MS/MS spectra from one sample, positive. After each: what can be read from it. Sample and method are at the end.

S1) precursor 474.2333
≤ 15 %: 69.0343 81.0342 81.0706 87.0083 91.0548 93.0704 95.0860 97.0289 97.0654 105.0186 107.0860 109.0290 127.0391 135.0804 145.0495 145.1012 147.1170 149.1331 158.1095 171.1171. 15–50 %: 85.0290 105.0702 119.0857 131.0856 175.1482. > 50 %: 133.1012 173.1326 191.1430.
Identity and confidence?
Peaks explained: 191.1430 C13H19O+, 175.1482 C13H19+, 173.1326 C13H17+, 133.1012 C10H13+, 131.0856 C10H11+, 105.0702 C8H9+. C22H36NO10+; most likely C22H32O10 as [M+NH4]+. No structure assigned. Estimated probability 0.91. Collision energy 27.5.

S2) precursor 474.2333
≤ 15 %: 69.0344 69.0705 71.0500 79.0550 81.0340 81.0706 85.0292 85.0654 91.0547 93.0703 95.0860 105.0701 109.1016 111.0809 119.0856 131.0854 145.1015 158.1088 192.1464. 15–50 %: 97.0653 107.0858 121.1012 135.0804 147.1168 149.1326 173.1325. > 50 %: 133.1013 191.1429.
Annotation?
C22H36NO10+; most likely C22H32O10 as [M+NH4]+. No structure assigned. Estimated probability 0.98. Collision energy 27.5.

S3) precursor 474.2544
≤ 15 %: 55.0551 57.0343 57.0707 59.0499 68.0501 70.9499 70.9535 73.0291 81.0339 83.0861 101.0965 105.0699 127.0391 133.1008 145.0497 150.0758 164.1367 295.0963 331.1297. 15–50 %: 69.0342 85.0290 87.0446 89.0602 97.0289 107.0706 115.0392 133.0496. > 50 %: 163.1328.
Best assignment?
Main product ions: 163.1328 C8H19O3+, 107.0706 C4H11O3+, 69.0342 C4H5O+. C19H40NO12+; most likely C19H36O12 as [M+NH4]+. No structure assigned. Estimated probability 0.97. Collision energy 27.5.

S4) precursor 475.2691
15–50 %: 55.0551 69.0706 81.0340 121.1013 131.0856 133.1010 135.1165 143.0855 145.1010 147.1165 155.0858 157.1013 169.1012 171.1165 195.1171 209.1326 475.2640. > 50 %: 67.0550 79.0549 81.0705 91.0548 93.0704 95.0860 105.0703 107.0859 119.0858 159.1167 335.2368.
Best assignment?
Fragment formulas: 107.0859 C8H11+, 105.0703 C8H9+, 93.0704 C7H9+, 81.0705 C6H9+. C27H39O7+; most likely C27H38O7 as [M+H]+. No structure assigned. Estimated probability 0.84. Collision energy 27.5.

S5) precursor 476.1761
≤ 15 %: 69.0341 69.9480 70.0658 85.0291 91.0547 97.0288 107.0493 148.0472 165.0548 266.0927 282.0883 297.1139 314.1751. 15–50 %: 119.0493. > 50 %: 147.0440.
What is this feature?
Peaks explained: 147.0440 C9H7O2+, 119.0493 C8H7O+, 91.0547 C7H7+. C20H30NO12+; most likely C20H26O12 as [M+NH4]+. No structure assigned. Class: Cinnamic acids and derivatives. Estimated probability 0.99. Collision energy 27.5.
Ranked candidates for C20H26O12 [M+NH4]+: 10% O=C(C=Cc1ccc(O)cc1)OCC1(O)COC(OCC2OC(O)C(O)C(O)C2O)C1O (in silico); 7% O=C(O)CC(OC1OC(COC(=O)C=Cc2ccc(O)cc2)C(O)C(O)C1O)C(O)CO; 83% something else

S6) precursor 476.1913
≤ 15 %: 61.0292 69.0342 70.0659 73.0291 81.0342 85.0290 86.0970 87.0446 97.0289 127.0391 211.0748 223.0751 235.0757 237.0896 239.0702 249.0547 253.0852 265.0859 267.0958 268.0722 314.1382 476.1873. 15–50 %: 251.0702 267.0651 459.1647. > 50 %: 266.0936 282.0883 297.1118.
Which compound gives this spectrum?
Peaks explained: 459.1647 C24H27O9+, 297.1118 C18H17O4+, 267.0651 C16H11O4+. Composition C24H30NO9+; not identified further. Estimated probability 0.95. Collision energy 27.5.

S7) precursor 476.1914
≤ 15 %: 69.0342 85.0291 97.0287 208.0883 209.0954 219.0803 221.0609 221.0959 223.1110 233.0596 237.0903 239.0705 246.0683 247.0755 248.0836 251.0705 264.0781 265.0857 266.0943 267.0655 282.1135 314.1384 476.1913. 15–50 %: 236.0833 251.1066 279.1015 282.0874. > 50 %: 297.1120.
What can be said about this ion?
Peaks explained: 314.1384 C18H20NO4+, 297.1120 C18H17O4+, 279.1015 C18H15O3+, 251.1066 C17H15O2+. C24H30NO9+; most likely C24H29NO9 as [M+H]+. No structure assigned. Class: Aporphines. Estimated probability 0.99. Collision energy 27.5.

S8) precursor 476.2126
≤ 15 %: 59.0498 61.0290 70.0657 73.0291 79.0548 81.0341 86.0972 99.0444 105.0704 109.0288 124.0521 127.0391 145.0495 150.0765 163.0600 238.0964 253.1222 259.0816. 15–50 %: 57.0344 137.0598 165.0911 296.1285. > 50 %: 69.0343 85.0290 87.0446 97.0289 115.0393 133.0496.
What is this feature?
Fragments: 133.0496 C5H9O4+, 115.0393 C5H7O3+. C21H34NO11+; most likely C21H30O11 as [M+NH4]+. No structure assigned. Estimated probability 0.97. Collision energy 27.5.
Ranked candidates for C21H30O11 [M+NH4]+: 50% 2-Methoxy-4-allylphenyl 6-O-apio-furanosyl-glucopyranoside, C=CCc1ccc(OC2OC(COC3OCC(O)(CO)C3O)C(O)C(O)C2O)c(OC)c1; 4% Gein, C=CCc1ccc(OC2OC(COC3OCC(O)C(O)C3O)C(O)C(O)C2O)c(OC)c1; 46% something else

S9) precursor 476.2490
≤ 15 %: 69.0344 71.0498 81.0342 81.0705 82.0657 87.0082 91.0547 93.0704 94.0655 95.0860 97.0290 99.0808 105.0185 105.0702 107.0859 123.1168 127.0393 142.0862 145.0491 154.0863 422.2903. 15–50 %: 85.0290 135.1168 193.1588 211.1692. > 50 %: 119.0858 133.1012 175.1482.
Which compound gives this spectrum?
Fragment formulas: 211.1692 C13H23O2+, 175.1482 C13H19+, 133.1012 C10H13+, 119.0858 C9H11+. C22H38NO10+; most likely C22H34O10 as [M+NH4]+. No structure assigned. Estimated probability 0.97. Collision energy 27.5.

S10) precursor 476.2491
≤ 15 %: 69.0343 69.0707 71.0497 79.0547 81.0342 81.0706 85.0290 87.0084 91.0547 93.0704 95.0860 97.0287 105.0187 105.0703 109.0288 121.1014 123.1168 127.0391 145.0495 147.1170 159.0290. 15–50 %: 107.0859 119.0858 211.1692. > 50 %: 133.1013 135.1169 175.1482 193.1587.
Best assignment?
Main product ions: 193.1587 C13H21O+, 175.1482 C13H19+, 135.1169 C10H15+. C22H38NO10+; most likely C22H34O10 as [M+NH4]+. No structure assigned. Estimated probability 0.96. Collision energy 27.5.

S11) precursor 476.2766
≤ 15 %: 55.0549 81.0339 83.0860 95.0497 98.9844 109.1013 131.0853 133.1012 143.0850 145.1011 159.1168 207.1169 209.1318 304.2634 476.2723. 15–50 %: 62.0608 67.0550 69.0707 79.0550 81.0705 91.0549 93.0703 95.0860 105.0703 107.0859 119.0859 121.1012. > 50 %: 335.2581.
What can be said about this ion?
Peaks explained: 335.2581 C21H35O3+, 95.0860 C7H11+, 93.0703 C7H9+, 81.0705 C6H9+, 67.0550 C5H7+, 62.0608 C2H8NO+. [M+H]+ of LPE 18:3, C23H42NO7P (rule-based lipid annotation). The chain is known only by its carbons and double bonds. Collision energy 27.5.

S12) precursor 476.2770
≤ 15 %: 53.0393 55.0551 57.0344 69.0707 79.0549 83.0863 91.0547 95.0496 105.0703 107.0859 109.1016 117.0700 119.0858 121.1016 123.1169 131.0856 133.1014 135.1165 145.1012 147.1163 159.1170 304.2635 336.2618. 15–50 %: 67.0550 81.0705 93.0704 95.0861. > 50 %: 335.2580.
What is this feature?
Fragments: 335.2580 C21H35O3+, 81.0705 C6H9+, 67.0550 C5H7+. [M+H]+ of LPE 18:3, C23H42NO7P (rule-based lipid annotation). Collision energy 27.5.

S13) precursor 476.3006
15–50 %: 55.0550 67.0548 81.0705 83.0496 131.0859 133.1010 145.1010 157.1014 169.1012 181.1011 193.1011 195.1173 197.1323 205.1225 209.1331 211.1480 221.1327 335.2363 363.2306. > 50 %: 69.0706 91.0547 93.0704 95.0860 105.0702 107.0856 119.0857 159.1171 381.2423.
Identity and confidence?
Main product ions: 105.0702 C8H9+, 93.0704 C7H9+. Composition C27H42NO6+; not identified further. Estimated probability 0.99. Collision energy 27.5.

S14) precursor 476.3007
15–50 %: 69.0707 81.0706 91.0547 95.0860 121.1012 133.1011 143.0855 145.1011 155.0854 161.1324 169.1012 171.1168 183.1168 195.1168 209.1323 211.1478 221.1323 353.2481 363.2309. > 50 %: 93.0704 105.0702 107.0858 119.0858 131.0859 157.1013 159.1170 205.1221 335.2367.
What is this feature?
Composition C27H42NO6+; not identified further. Estimated probability 1.00. Collision energy 27.5.

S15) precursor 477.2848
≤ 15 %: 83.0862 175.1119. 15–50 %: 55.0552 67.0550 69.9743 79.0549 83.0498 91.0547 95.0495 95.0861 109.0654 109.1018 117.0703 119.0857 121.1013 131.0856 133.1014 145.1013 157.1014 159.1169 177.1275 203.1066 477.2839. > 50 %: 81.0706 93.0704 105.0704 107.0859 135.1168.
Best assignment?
Peaks explained: 135.1168 C10H15+, 107.0859 C8H11+, 93.0704 C7H9+, 81.0706 C6H9+. Composition C27H41O7+; not identified further. Estimated probability 0.96. Collision energy 27.5.

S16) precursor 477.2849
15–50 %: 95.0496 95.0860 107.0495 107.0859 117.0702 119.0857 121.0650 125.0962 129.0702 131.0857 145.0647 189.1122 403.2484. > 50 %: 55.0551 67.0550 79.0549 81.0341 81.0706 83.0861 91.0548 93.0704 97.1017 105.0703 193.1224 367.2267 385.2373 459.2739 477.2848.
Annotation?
Fragment formulas: 385.2373 C24H33O4+, 81.0341 C5H5O+, 79.0549 C6H7+, 67.0550 C5H7+. Composition C27H41O7+; not identified further. Estimated probability 0.95. Collision energy 27.5.

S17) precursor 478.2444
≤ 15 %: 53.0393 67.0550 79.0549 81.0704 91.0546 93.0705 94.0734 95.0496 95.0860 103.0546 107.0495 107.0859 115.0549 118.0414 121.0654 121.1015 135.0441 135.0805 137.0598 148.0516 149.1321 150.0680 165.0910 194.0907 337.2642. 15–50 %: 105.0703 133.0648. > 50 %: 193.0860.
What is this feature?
Main product ions: 193.0860 C11H13O3+, 105.0703 C8H9+. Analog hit: 2-(4-Allyl-2,6-dimethoxyphenoxy)-1-(3,4-dimethoxyphenyl)propyl acetate | C=CCc1cc(OC)c(OC(C)C(OC(C)=O)c2ccc(OC)c(OC)c2)c(OC)c1 | [M+NH4]+ | delta +30.0106 | +CH2O. Ion C25H36NO8+, neutral C25H32O8. The formula is firmer than the structure. Collision energy 27.5.

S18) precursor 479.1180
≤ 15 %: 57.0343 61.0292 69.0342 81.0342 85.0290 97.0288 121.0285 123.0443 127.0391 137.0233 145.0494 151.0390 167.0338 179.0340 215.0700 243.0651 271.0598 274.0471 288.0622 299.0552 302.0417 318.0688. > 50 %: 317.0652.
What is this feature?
Fragments: 317.0652 C16H13O7+, 85.0290 C4H5O2+. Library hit: Rhamnetin 3-galactoside; C22H22O12; [M+H]+; COc1cc(O)c2c(=O)c(OC3OC(CO)C(O)C(O)C3O)c(-c3ccc(O)c(O)c3)oc2c1. Stereochemistry is not determined. Collision energy 27.5.

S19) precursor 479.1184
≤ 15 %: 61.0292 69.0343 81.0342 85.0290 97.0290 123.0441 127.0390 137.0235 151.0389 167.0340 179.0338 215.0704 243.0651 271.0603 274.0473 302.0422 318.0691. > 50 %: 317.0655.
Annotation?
Assigned ions: 317.0655 C16H13O7+, 243.0651 C14H11O4+, 85.0290 C4H5O2+. Composition C22H23O12+; not identified further. Estimated probability 1.00. Collision energy 27.5.

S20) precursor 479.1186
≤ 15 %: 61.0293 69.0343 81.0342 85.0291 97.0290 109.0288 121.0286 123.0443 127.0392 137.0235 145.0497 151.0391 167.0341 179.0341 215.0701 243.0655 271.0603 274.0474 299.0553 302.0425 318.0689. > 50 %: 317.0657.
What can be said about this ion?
Peaks explained: 317.0657 C16H13O7+, 243.0655 C14H11O4+, 167.0341 C8H7O4+, 97.0290 C5H5O2+, 85.0291 C4H5O2+, 69.0343 C4H5O+. Rhamnetin 3-galactoside, C22H22O12, [M+H]+, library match (level 2). SMILES c1(OC2OC(CO)C(O)C(O)C2O)c(-c2ccc(O)c(O)c2)oc2cc(OC)cc(O)c2c1=O Isomers are not excluded. Collision energy 27.5.

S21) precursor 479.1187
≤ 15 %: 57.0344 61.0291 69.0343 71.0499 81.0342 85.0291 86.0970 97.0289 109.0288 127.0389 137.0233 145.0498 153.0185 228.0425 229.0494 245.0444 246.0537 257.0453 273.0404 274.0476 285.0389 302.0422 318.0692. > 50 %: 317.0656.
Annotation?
[M+H]+, C22H22O12, O1C(CO)C(O)C(O)C(O)C1Oc1c(-c2ccc(O)c(OC)c2)oc2cc(O)cc(O)c2c1=O, Isorhamnetin-3-O-glucoside [level 2] Isomers are not excluded. Collision energy 27.5.

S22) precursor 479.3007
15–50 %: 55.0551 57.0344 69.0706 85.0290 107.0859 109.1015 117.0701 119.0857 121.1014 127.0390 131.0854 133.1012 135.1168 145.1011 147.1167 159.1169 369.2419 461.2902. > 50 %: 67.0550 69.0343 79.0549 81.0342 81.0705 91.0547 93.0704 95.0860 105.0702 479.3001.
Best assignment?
Assigned ions: 95.0860 C7H11+, 93.0704 C7H9+, 91.0547 C7H7+, 81.0705 C6H9+, 79.0549 C6H7+, 67.0550 C5H7+. Composition C27H43O7+; not identified further. Estimated probability 0.93. Collision energy 27.5.

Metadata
Source given for the study: Liriodendron chinense
MS platform: Q Exactive
Study: Reference metabolome of Liriodendron chinense, several tissues, redundant spectra removed
